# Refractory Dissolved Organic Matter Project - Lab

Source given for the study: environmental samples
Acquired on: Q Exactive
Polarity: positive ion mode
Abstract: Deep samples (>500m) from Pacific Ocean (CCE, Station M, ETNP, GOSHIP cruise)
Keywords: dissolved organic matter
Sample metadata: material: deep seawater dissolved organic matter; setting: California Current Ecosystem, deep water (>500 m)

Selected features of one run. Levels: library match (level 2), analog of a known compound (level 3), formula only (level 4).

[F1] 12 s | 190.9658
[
1. peak 129.009 18
2. peak 146.976 153 C6H5Cl2+ (CO2 lost)
3. peak 149.095 19
4. peak 152.025 19
5. peak 162.068 20
6. peak 163.038 21
7. peak 163.074 50
8. peak 163.110 27
9. peak 172.955 498 C7H3Cl2O+ (H2O lost)
10. peak 190.965 999 C7H5Cl2O2+ precursor
]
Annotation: Ion C7H5Cl2O2+, likely [M+H]+ of C7H4Cl2O2; structure open. Likely class: Benzene and substituted derivatives.
Candidates for C7H4Cl2O2 [M+H]+, with the chance of each: 2,4-Dichlorobenzoic acid, O=C(O)c1ccc(Cl)cc1Cl (21%); 2,6-dichlorobenzoic acid, O=C(O)c1c(Cl)cccc1Cl (10%); 2,5-dichlorobenzoic acid, O=C(O)c1cc(Cl)ccc1Cl (9%); 3,4-dichlorobenzoic acid, O=C(O)c1ccc(Cl)c(Cl)c1 (5%); 2,3-dichlorobenzoic acid, O=C(O)c1cccc(Cl)c1Cl (5%); none of these (50%)

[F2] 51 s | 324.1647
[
1. peak 116.070 90 C5H10NO2+
2. peak 130.086 424 C6H12NO2+
3. peak 144.101 99 C7H14NO2+
4. peak 146.081 98 C6H12NO3+
5. peak 160.096 143 C7H14NO3+
6. peak 256.117 100 C12H18NO5+ (CH8O3 lost)
7. peak 274.128 328 C12H20NO6+ (CH6O2 lost)
8. peak 288.144 154 C13H22NO6+ (2 H2O lost)
9. peak 292.138 999 C12H22NO7+ (CH4O lost)
10. peak 306.154 584 C13H24NO7+ (H2O lost)
]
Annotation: Ion C13H26NO8+, likely [M+H]+ of C13H25NO8; structure open. Likely class: Organooxygen compounds.

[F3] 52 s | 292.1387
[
1. peak 116.070 471 C5H10NO2+
2. peak 130.086 618 C6H12NO2+
3. peak 181.049 113 C9H9O4+
4. peak 190.108 108
5. peak 224.092 174
6. peak 242.102 287 C11H16NO5+ (CH6O2 lost)
7. peak 246.078 114
8. peak 256.119 149
9. peak 260.111 350 C11H18NO6+ (CH4O lost)
10. peak 274.128 999 C12H20NO6+ (H2O lost)
]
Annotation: Ion formula C12H22NO7+; adduct and structure open.

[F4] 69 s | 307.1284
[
1. peak 261.085 32 C13H13N2O4+ (C2H6O lost)
2. peak 261.125 34
3. peak 263.102 22 C13H15N2O4+ (C2H4O lost)
4. peak 263.138 23 C14H19N2O3+ (CO2 lost)
5. peak 279.096 22 C13H15N2O5+ (C2H4 lost)
6. peak 279.135 25
7. peak 289.079 37
8. peak 289.117 100 C15H17N2O4+ (H2O lost)
9. peak 290.099 27
10. peak 307.128 999 C15H19N2O5+ precursor
]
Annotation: Ion formula C15H19N2O5+; adduct and structure open.

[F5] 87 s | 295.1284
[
1. peak 205.097 17 C11H13N2O2+ (C3H6O3 lost)
2. peak 235.106 21 C12H15N2O3+ (C2H4O2 lost)
3. peak 249.090 28
4. peak 249.124 48
5. peak 250.106 26 C13H16NO4+ (CH3NO lost)
6. peak 267.100 18
7. peak 277.083 61
8. peak 277.118 140 C14H17N2O4+ (H2O lost)
9. peak 278.101 34 C14H16NO5+ (NH3 lost)
10. peak 295.129 999 C14H19N2O5+ precursor
]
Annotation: Ion formula C14H19N2O5+; adduct and structure open.

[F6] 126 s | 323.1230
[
1. peak 263.102 35 C13H15N2O4+ (C2H4O2 lost)
2. peak 277.118 100
3. peak 278.101 32 C14H16NO5+ (CH3NO lost)
4. peak 279.133 34 C14H19N2O4+ (CO2 lost)
5. peak 291.097 38 C14H15N2O5+ (CH4O lost)
6. peak 295.129 25
7. peak 305.113 190 C15H17N2O5+ (H2O lost)
8. peak 305.149 75
9. peak 306.096 54 C15H16NO6+ (NH3 lost)
10. peak 323.124 999 C15H19N2O6+ precursor
]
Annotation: Ion formula C15H19N2O6+; adduct and structure open.

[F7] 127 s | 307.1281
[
1. peak 261.124 40
2. peak 262.106 19 C14H16NO4+ (CH3NO lost)
3. peak 263.139 22 C14H19N2O3+ (CO2 lost)
4. peak 275.102 34 C14H15N2O4+ (CH4O lost)
5. peak 279.134 26
6. peak 289.082 27
7. peak 289.118 105 C15H17N2O4+ (H2O lost)
8. peak 289.154 22
9. peak 290.100 22
10. peak 307.129 999 C15H19N2O5+ precursor
]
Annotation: Ion formula C15H19N2O5+; adduct and structure open.

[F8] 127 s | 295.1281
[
1. peak 233.128 26 C13H17N2O2+ (CH2O3 lost)
2. peak 249.123 52
3. peak 250.107 27 C13H16NO4+ (CH3NO lost)
4. peak 251.138 36 C13H19N2O3+ (CO2 lost)
5. peak 263.101 41 C13H15N2O4+ (CH4O lost)
6. peak 277.082 33
7. peak 277.118 145 C14H17N2O4+ (H2O lost)
8. peak 277.154 26
9. peak 278.100 36 C14H16NO5+ (NH3 lost)
10. peak 295.129 999 C14H19N2O5+ precursor
]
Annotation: Ion formula C14H19N2O5+; adduct and structure open.

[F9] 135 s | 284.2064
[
1. peak 89.059 416 C4H9O2+
2. peak 133.085 626 C6H13O3+
3. peak 151.096 101 C6H15O4+
4. peak 177.111 108
5. peak 195.122 61 C8H19O5+ (C4H11NO lost)
6. peak 224.088 59
7. peak 238.106 123
8. peak 239.148 999 C10H23O6+ (C2H7N lost)
9. peak 266.100 221
10. peak 266.136 103
]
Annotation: Ion C12H30NO6+, likely [M+NH4]+ of C12H26O6; structure open. Likely class: Organooxygen compounds.
Candidates for C12H26O6 [M+NH4]+, with the chance of each: 3,6,9,12,15-Pentaoxaheptadecan-1-ol, CCOCCOCCOCCOCCOCCO (41%); none of these (59%)

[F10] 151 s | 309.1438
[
1. peak 247.144 21
2. peak 263.107 29
3. peak 263.140 37
4. peak 264.121 25 C14H18NO4+ (CH3NO lost)
5. peak 265.154 25 C14H21N2O3+ (CO2 lost)
6. peak 277.117 37 C14H17N2O4+ (CH4O lost)
7. peak 291.097 81
8. peak 291.133 146 C15H19N2O4+ (H2O lost)
9. peak 292.117 54 C15H18NO5+ (NH3 lost)
10. peak 309.144 999 C15H21N2O5+ precursor
]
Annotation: Ion formula C15H21N2O5+; adduct and structure open.

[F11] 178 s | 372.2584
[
1. peak 89.059 681 C4H9O2+
2. peak 133.085 999 C6H13O3+
3. peak 177.112 256 C8H17O4+
4. peak 239.147 62
5. peak 327.132 84
6. peak 327.200 319 C14H31O8+ (C2H7N lost)
7. peak 345.141 62
8. peak 354.149 102
9. peak 355.090 60
10. peak 355.123 102
]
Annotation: Ion C16H38NO8+, likely [M+NH4]+ of C16H34O8; structure open. Likely class: Organooxygen compounds.
Candidates for C16H34O8 [M+NH4]+, with the chance of each: CCOCCOCCOCCOCCOCCOCCOCCO (30%); none of these (70%)

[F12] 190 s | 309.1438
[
1. peak 246.112 29 C14H16NO3+ (CH5NO2 lost)
2. peak 249.125 47
3. peak 263.109 39
4. peak 263.140 62
5. peak 264.122 111 C14H18NO4+ (CH3NO lost)
6. peak 277.118 65 C14H17N2O4+ (CH4O lost)
7. peak 291.098 39
8. peak 291.133 174 C15H19N2O4+ (H2O lost)
9. peak 292.116 97 C15H18NO5+ (NH3 lost)
10. peak 309.145 999 C15H21N2O5+ precursor
]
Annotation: Ion formula C15H21N2O5+; adduct and structure open.

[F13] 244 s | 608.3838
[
1. peak 87.044 123 C4H7O2+
2. peak 89.059 968 C4H9O2+ from *CCOCCO
3. peak 107.070 82 C4H11O3+ from *OCCOCCO
4. peak 131.070 55 C6H11O3+
5. peak 133.085 999 C6H13O3+ from *CCOCCOCCO
6. peak 175.096 38
7. peak 177.112 194 C8H17O4+ from *CCOCCOCCOCCO
]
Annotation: C26H54O14, seen as [M+NH4]+; assigned to HO-PEG13-OH, OCCOCCOCCOCCOCCOCCOCCOCCOCCOCCOCCOCCOCCO. Likely class: Organooxygen compounds.
Candidates for C26H54O14 [M+NH4]+, with the chance of each: HO-PEG13-OH, OCCOCCOCCOCCOCCOCCOCCOCCOCCOCCOCCOCCOCCO (97%); none of these (3%)

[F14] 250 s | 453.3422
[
1. peak 100.112 41 C6H14N+
2. peak 209.164 125 C12H21N2O+
3. peak 210.148 67 C12H20NO2+
4. peak 210.167 24
5. peak 226.191 36 C12H24N3O+
6. peak 326.279 26 C18H36N3O2+
7. peak 336.226 55 C18H30N3O3+
8. peak 435.331 147 C24H43N4O3+ (H2O lost)
9. peak 436.335 115
10. peak 453.342 999 C24H45N4O4+ precursor
]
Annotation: Ion formula C24H45N4O4+; adduct and structure open. Likely class: Lactams.

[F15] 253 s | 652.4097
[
1. peak 87.043 145 C4H7O2+
2. peak 89.059 999 C4H9O2+
3. peak 107.070 60
4. peak 130.086 33
5. peak 131.070 55 C6H11O3+
6. peak 133.085 957 C6H13O3+
7. peak 175.096 33 C8H15O4+
8. peak 177.112 180 C8H17O4+
]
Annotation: C28H58O15, [M+NH4]+: HO-PEG14-OH or an isomer (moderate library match). OCCOCCOCCOCCOCCOCCOCCOCCOCCOCCOCCOCCOCCOCCO

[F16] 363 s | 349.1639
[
1. peak 243.137 135 C16H19O2+
2. peak 257.116 110 C16H17O3+ (C3H8O3 lost)
3. peak 271.131 166 C17H19O3+ (C2H6O3 lost)
4. peak 285.147 183 C18H21O3+ (CH2O2 + H2O lost)
5. peak 289.104 113
6. peak 289.143 159 C17H21O4+ (C2H4O2 lost)
7. peak 303.158 250 C18H23O4+ (CH2O2 lost)
8. peak 313.142 133 C19H21O4+ (2 H2O lost)
9. peak 331.153 259 C19H23O5+ (H2O lost)
10. peak 349.164 999 C19H25O6+ precursor
]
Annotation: Ion formula C19H25O6+; adduct and structure open.

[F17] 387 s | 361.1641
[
1. peak 255.138 101 C17H19O2+
2. peak 269.153 73 C18H21O2+ (C2H4O4 lost)
3. peak 283.132 101 C18H19O3+ (C2H6O3 lost)
4. peak 297.147 104 C19H21O3+ (CH2O2 + H2O lost)
5. peak 301.143 135 C18H21O4+ (C2H4O2 lost)
6. peak 315.158 192 C19H23O4+ (CH2O2 lost)
7. peak 329.138 78
8. peak 343.153 192 C20H23O5+ (H2O lost)
9. peak 343.190 88
10. peak 361.163 999 C20H25O6+ precursor
]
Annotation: Ion formula C20H25O6+; adduct and structure open.

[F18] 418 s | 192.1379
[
1. peak 100.075 17 C5H10NO+ (C7H8 lost)
2. peak 119.049 273 C8H7O+ (C4H11N lost)
3. peak 192.138 999 C12H18NO+ precursor
]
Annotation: Ion formula C12H18NO+; adduct and structure open. Likely class: Benzene and substituted derivatives.

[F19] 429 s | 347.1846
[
1. peak 241.122 92 C16H17O2+
2. peak 269.153 126 C18H21O2+ (C2H6O3 lost)
3. peak 283.168 108 C19H23O2+ (CH2O2 + H2O lost)
4. peak 287.126 135 C17H19O4+ (C3H8O lost)
5. peak 287.163 165 C18H23O3+ (C2H4O2 lost)
6. peak 291.120 90
7. peak 301.179 197 C19H25O3+ (CH2O2 lost)
8. peak 315.159 89
9. peak 329.174 260 C20H25O4+ (H2O lost)
10. peak 347.185 999 C20H27O5+ precursor
]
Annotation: Ion formula C20H27O5+; adduct and structure open.

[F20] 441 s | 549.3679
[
1. peak 229.124 9
2. peak 233.117 10 C14H17O3+
3. peak 461.351 237 C31H45N2O+ (C3H4O3 lost)
4. peak 462.355 18
5. peak 487.366 74 C33H47N2O+ (CH2O3 lost)
6. peak 517.215 10
7. peak 531.252 10
8. peak 531.355 23 C34H47N2O3+ (H2O lost)
9. peak 549.366 999 C34H49N2O4+ precursor
]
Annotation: Ion formula probably C34H49N2O4+.

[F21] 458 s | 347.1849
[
1. peak 159.116 177 C12H15+
2. peak 201.127 98 C14H17O+
3. peak 205.122 128 C13H17O2+
4. peak 229.122 169 C15H17O2+
5. peak 247.132 311 C15H19O3+
6. peak 269.153 90 C18H21O2+ (C2H6O3 lost)
7. peak 287.163 134 C18H23O3+ (C2H4O2 lost)
8. peak 301.179 99 C19H25O3+ (CH2O2 lost)
9. peak 329.175 145
10. peak 347.185 999 C20H27O5+ precursor
]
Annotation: Ion formula C20H27O5+; adduct and structure open.

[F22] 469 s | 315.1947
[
1. peak 227.142 31 C16H19O+ (C4H8O2 lost)
2. peak 241.122 50 C16H17O2+ (C4H10O lost)
3. peak 255.101 44
4. peak 255.138 81
5. peak 255.173 33 C18H23O+ (C2H4O2 lost)
6. peak 269.153 67 C18H21O2+ (C2H6O lost)
7. peak 283.131 31
8. peak 297.147 63
9. peak 297.184 107 C20H25O2+ (H2O lost)
10. peak 315.195 999 C20H27O3+ precursor
]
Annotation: Ion formula C20H27O3+; adduct and structure open.

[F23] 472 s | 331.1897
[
1. peak 109.101 110 C8H13+
2. peak 111.116 146 C8H15+
3. peak 269.190 157 C19H25O+ (CH2O3 lost)
4. peak 271.131 144 C17H19O3+ (C3H8O lost)
5. peak 271.169 179 C18H23O2+ (C2H4O2 lost)
6. peak 285.154 120
7. peak 285.184 244 C19H25O2+ (CH2O2 lost)
8. peak 313.144 120
9. peak 313.179 317 C20H25O3+ (H2O lost)
10. peak 331.190 999 C20H27O4+ precursor
]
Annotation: Ion formula C20H27O4+; adduct and structure open.

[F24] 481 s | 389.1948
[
1. peak 297.147 66 C19H21O3+ (C3H8O3 lost)
2. peak 311.163 98 C20H23O3+ (C2H6O3 lost)
3. peak 315.158 69 C19H23O4+ (C3H6O2 lost)
4. peak 325.179 63 C21H25O3+ (CH2O2 + H2O lost)
5. peak 329.136 75 C19H21O5+ (C3H8O lost)
6. peak 329.173 154 C20H25O4+ (C2H4O2 lost)
7. peak 343.189 109 C21H27O4+ (CH2O2 lost)
8. peak 357.168 112 C21H25O5+ (CH4O lost)
9. peak 371.184 159 C22H27O5+ (H2O lost)
10. peak 389.194 999 C22H29O6+ precursor
]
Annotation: Ion formula C22H29O6+; adduct and structure open.

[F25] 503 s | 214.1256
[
1. peak 57.070 30
2. peak 71.085 85 C5H11+ from *CCCCC
3. peak 102.000 894 C3H4NOS+
4. peak 214.125 999 C11H20NOS+ precursor
]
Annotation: C11H19NOS, seen as [M+H]+; assigned to Octhilinone, CCCCCCCCn1sccc1=O.
Candidates for C11H19NOS [M+H]+, with the chance of each: Octhilinone, CCCCCCCCn1sccc1=O (97%); none of these (3%)

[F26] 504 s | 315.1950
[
1. peak 105.033 54 C7H5O+
2. peak 241.122 26 C16H17O2+ (C4H10O lost)
3. peak 255.137 62 C17H19O2+ (C3H8O lost)
4. peak 255.173 26 C18H23O+ (C2H4O2 lost)
5. peak 269.153 43 C18H21O2+ (C2H6O lost)
6. peak 269.189 29 C19H25O+ (CH2O2 lost)
7. peak 269.267 34
8. peak 297.148 43
9. peak 297.184 88 C20H25O2+ (H2O lost)
10. peak 315.194 999 C20H27O3+ precursor
]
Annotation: Ion formula C20H27O3+; adduct and structure open.

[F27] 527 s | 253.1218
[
1. peak 175.075 377 C11H11O2+ (C6H6 lost)
2. peak 197.132 20
3. peak 207.116 26
4. peak 209.131 20
5. peak 211.111 40 C15H15O+ (C2H2O lost)
6. peak 211.148 24
7. peak 225.127 45 C16H17O+ (CO lost)
8. peak 225.162 21
9. peak 235.111 664 C17H15O+ (H2O lost)
10. peak 253.122 999 C17H17O2+ precursor
]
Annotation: Ion formula probably C17H17O2+.

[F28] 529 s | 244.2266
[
1. peak 62.060 999 C2H8NO+
2. peak 71.085 70 C5H11+
3. peak 85.101 77 C6H13+
4. peak 95.085 124 C7H11+
5. peak 109.101 116 C8H13+
6. peak 183.174 150 C12H23O+ (C2H7NO lost)
7. peak 226.216 195 C14H28NO+ (H2O lost)
8. peak 227.200 718 C14H27O2+ (NH3 lost)
9. peak 228.203 43
10. peak 244.227 514 C14H30NO2+ precursor
]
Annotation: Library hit: N-lauroylethanolamine; C14H29NO2; [M+H]+; CCCCCCCCCCCC(=O)NCCO. The spectrum does not place double bonds or branches. Belongs to Organic nitrogen compounds > Organonitrogen compounds.

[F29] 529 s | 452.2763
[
1. peak 62.060 52 C2H8NO+
2. peak 73.995 27
3. peak 82.977 27
4. peak 121.100 49 C9H13+
5. peak 150.099 27
6. peak 179.085 29
7. peak 237.221 44 C16H29O+
8. peak 280.260 48
9. peak 311.257 999 C19H35O3+
10. peak 339.134 27
]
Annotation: Fragments are those of a lysophosphatidylethanolamine. Mass fits LPE 16:1, C21H42NO7P, as [M+H]+.

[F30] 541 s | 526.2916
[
1. peak 62.060 156 C2H8NO+
2. peak 81.069 107 C6H9+
3. peak 93.069 116 C7H9+
4. peak 107.085 109 C8H11+
5. peak 119.085 139 C9H11+
6. peak 131.085 132 C10H11+
7. peak 133.101 119 C10H13+
8. peak 145.100 132 C11H13+
9. peak 354.278 224 C24H36NO+
10. peak 385.272 999 C25H37O3+
]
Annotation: [M+H]+ of LPE 22:6, C27H44NO7P (rule-based lipid annotation). Double-bond position and branching are not determined.
